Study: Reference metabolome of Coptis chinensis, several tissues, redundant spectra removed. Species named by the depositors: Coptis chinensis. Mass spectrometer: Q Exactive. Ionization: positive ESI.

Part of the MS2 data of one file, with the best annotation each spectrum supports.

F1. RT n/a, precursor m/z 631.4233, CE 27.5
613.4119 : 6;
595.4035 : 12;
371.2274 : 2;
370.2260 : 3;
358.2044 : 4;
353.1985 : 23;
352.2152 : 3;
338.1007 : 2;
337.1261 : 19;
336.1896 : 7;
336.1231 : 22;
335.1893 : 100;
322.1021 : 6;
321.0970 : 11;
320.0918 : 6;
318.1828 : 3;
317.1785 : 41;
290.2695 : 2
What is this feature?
No annotation.

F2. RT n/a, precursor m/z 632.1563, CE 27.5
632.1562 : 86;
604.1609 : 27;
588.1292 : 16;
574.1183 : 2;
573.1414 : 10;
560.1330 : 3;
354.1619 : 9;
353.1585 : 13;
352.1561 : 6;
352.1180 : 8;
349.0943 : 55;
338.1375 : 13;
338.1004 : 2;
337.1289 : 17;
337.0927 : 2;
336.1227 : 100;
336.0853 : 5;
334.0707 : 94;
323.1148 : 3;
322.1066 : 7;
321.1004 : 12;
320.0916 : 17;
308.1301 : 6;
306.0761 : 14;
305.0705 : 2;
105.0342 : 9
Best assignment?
Not annotated.

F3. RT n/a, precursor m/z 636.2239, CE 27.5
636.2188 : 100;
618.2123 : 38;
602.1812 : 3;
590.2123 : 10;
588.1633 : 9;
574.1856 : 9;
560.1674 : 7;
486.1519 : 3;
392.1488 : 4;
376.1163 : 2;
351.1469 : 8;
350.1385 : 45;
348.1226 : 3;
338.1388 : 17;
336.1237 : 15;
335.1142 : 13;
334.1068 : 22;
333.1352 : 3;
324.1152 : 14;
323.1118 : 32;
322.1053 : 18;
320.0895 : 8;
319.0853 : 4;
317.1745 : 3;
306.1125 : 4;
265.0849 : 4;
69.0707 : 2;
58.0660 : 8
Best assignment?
Not annotated.
